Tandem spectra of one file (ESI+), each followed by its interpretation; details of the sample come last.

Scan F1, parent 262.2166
strong (>30%): 203.1793 [C15H23+ (loss of C2H5NO)]
medium (5-30%): 81.0692 [C6H9+ (loss of C11H19NO)] 93.0694 [C7H9+ (loss of C10H19NO)] 95.0851 [C7H11+ (loss of C10H17NO)] 105.0699 [C8H9+ (loss of C9H19NO)] 107.0850 [C8H11+ (loss of C9H17NO)] 109.1006 [C8H13+ (loss of C9H15NO)] 119.0854 [C9H11+ (loss of C8H17NO)] 121.1007 [C9H13+ (loss of C8H15NO)] 133.1008 [C10H13+ (loss of C7H15NO)] 147.1165 [C11H15+ (loss of C6H13NO)] 161.1324 [C12H17+ (loss of C5H11NO)] 175.1476 [C13H19+ (loss of C4H9NO)] 220.2064
weak (<5%): 123.1162 [C9H15+ (loss of C8H13NO)] 146.1867 147.9169 249.7847 250.9787 252.7128
Call: Composition C17H28NO+; not identified further. (p = 0.99). Observed at 770 s.

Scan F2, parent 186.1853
strong (>30%): 88.0753 [C4H10NO+ (loss of C7H14)] 102.0910 [C5H12NO+ (loss of C6H12)] 186.1850 [C11H24NO+ (precursor)]
medium (5-30%): 83.0853 [C6H11+ (loss of C5H13NO)] 116.1065 [C6H14NO+ (loss of C5H10)]
weak (<5%): 95.0853 [C7H11+ (loss of C4H13NO)] 130.1220
Call: C11H24NO+; most likely C11H23NO as [M+H]+. No structure assigned. (p = 1.00). Observed at 879 s.
Ranked candidates for C11H23NO [M+H]+: 0.49 undecanamide, CCCCCCCCCCC(N)=O; 0.51 not listed

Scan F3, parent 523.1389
strong (>30%): 269.0807 [C16H13O4+] 383.0912 [C24H15O5+ (loss of C7H8O3)] 384.0991 [C24H16O5+•] 523.1382 [C31H23O8+ (precursor)]
medium (5-30%): 255.0650 [C15H11O4+]
weak (<5%): 355.0972 387.0876 388.0931
Call: Tentative composition C31H23O8+. (p = 0.62). Observed at 785 s.

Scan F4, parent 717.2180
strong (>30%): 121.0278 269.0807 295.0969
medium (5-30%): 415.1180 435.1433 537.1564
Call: No annotation. Observed at 694 s.

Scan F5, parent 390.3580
strong (>30%): 390.3578 [C22H48NO4+ (precursor)]
medium (5-30%): 102.0908 [C5H12NO+] 120.1015 [C5H14NO2+] 346.3323
weak (<5%): 88.0754 [C4H10NO+] 119.0707 [C5H11O3+] 274.0565 309.2387
Call: Composition C22H48NO4+; not identified further. (p = 0.91). Observed at 838 s.

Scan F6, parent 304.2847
strong (>30%): 256.2634 [C16H34NO+ (loss of CH4O2)]
medium (5-30%): 88.0751 [C4H10NO+] 304.2852 [C17H38NO3+ (precursor)]
weak (<5%): 118.0857 [C5H12NO2+ (loss of C12H26O)] 122.0805 256.2953 286.2753
Call: Composition C17H38NO3+; not identified further. (p = 1.00). Observed at 775 s.

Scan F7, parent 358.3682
strong (>30%): 358.3677 [C22H48NO2+ (precursor)]
medium (5-30%): 333.8849 340.3571 [C22H46NO+ (loss of H2O)]
weak (<5%): 98.9398
Call: Composition C22H48NO2+; not identified further. (p = 0.99). Observed at 892 s.

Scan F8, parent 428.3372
strong (>30%): 81.0696 [C6H9+] 83.0852 [C6H11+] 95.0851 [C7H11+] 97.1008 [C7H13+] 109.1007 [C8H13+] 111.1165 [C8H15+] 121.1008 [C9H13+] 123.1164 [C9H15+] 147.1165 [C11H15+] 161.1323 [C12H17+] 301.2890 [C22H37+ (loss of C2H9NO5)] 319.2997
medium (5-30%): 85.1007 [C6H13+] 93.0696 [C7H9+] 107.0850 [C8H11+] 114.0910 [C6H12NO+] 119.0850 [C9H11+] 133.1007 [C10H13+] 135.1165 [C10H15+] 137.1320 [C10H17+] 139.1114 [C9H15O+] 149.1319 [C11H17+] 151.1476 [C11H19+] 153.1270 [C10H17O+] 163.1477 [C12H19+] 175.1478 [C13H19+] 189.1639 [C14H21+] 191.1789 [C14H23+]
Call: Composition C24H46NO5+; not identified further. (p = 0.96). Observed at 833 s.

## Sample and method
Organism or sample type: Sorghum bicolor
MS platform: Orbitrap Fusion
Preparation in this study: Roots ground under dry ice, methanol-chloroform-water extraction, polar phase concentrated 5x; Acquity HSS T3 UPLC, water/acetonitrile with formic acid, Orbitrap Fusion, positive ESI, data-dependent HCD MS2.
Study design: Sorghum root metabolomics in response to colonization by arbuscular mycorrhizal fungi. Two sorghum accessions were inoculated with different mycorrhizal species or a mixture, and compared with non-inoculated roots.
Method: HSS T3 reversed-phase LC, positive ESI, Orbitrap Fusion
Strain: accession PI56
Material: root
Project: Sorghum Root Metabolomics
MassIVE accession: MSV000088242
